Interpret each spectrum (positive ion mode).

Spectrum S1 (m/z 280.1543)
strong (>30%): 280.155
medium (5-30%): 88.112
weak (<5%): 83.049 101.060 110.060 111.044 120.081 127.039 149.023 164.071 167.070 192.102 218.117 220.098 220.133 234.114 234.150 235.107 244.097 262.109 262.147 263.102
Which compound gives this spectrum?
Ion formula C15H22NO4+; adduct and structure open. tR 1.3 min.
Annotated peaks: m/z 280.155 precursor; m/z 234.150 C14H20NO2+; m/z 220.133 C13H18NO2+; m/z 218.117 C13H16NO2+; m/z 192.102 C11H14NO2+; m/z 167.070 C9H11O3+; m/z 164.071 C9H10NO2+; m/z 149.023 C8H5O3+; m/z 127.039 C6H7O3+; m/z 120.081 C8H10N+; m/z 111.044 C6H7O2+; m/z 110.060 C6H8NO+; m/z 101.060 C5H9O2+; m/z 88.112 C5H14N+; m/z 83.049 C5H7O+

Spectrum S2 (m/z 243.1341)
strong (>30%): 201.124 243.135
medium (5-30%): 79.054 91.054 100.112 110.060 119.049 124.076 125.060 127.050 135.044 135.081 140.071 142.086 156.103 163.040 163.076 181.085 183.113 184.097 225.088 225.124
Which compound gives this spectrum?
Ion C11H19N2O4+, likely [M+H]+ of C11H18N2O4; structure open. tR 1.3 min.
Annotated peaks: m/z 243.135 precursor; m/z 225.124 C11H17N2O3+; m/z 201.124 C9H17N2O3+; m/z 184.097 C9H14NO3+; m/z 183.113 C9H15N2O2+; m/z 163.076 C10H11O2+; m/z 156.103 C8H14NO2+; m/z 142.086 C7H12NO2+; m/z 140.071 C7H10NO2+; m/z 135.081 C9H11O+; m/z 135.044 C8H7O2+; m/z 127.050 C5H7N2O2+; m/z 125.060 C7H9O2+; m/z 124.076 C7H10NO+; m/z 119.049 C8H7O+; m/z 110.060 C6H8NO+; m/z 100.112 C6H14N+; m/z 91.054 C7H7+; m/z 79.054 C6H7+

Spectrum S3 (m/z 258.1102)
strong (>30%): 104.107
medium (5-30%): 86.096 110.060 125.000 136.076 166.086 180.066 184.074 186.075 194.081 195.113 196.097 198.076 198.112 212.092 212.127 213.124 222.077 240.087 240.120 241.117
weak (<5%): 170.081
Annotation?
Ion formula C8H21NO6P+; adduct and structure open. Class: Glycerophospholipids. tR 1.4 min.
Annotated peaks: m/z 184.074 C5H15NO4P+; m/z 170.081 C8H12NO3+; m/z 136.076 C8H10NO+; m/z 125.000 C2H6O4P+; m/z 110.060 C6H8NO+; m/z 104.107 C5H14NO+; m/z 86.096 C5H12N+

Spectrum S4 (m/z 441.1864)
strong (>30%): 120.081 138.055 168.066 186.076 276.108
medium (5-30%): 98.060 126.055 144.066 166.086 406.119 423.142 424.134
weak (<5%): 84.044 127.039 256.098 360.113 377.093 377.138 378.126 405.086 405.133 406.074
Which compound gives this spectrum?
Ion C20H29N2O9+, likely [M+H]+ of C20H28N2O9; structure open. tR 1.6 min.
Annotated peaks: m/z 276.108 C11H18NO7+; m/z 186.076 C8H12NO4+; m/z 168.066 C8H10NO3+; m/z 166.086 C9H12NO2+; m/z 144.066 C6H10NO3+; m/z 138.055 C7H8NO2+; m/z 126.055 C6H8NO2+; m/z 120.081 C8H10N+; m/z 98.060 C5H8NO+

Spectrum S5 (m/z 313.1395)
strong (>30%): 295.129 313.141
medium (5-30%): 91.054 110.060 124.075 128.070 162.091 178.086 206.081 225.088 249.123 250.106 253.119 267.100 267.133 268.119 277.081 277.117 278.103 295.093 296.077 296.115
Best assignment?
Ion formula C14H21N2O6+; adduct and structure open. tR 1.7 min.
Annotated peaks: m/z 313.141 precursor; m/z 295.129 C14H19N2O5+; m/z 278.103 C14H16NO5+; m/z 268.119 C13H18NO5+; m/z 267.133 C13H19N2O4+; m/z 253.119 C12H17N2O4+; m/z 249.123 C13H17N2O3+; m/z 225.088 C10H13N2O4+; m/z 206.081 C11H12NO3+; m/z 178.086 C10H12NO2+; m/z 162.091 C10H12NO+; m/z 128.070 C6H10NO2+; m/z 124.075 C7H10NO+; m/z 110.060 C6H8NO+; m/z 91.054 C7H7+

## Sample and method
Source given for the study: Ocean Environmental Samples
Instrument: Q Exactive
Method: Q Exactive
Title: 220420 EcoHABMBARI0421 EnvMetabOrbi
MassIVE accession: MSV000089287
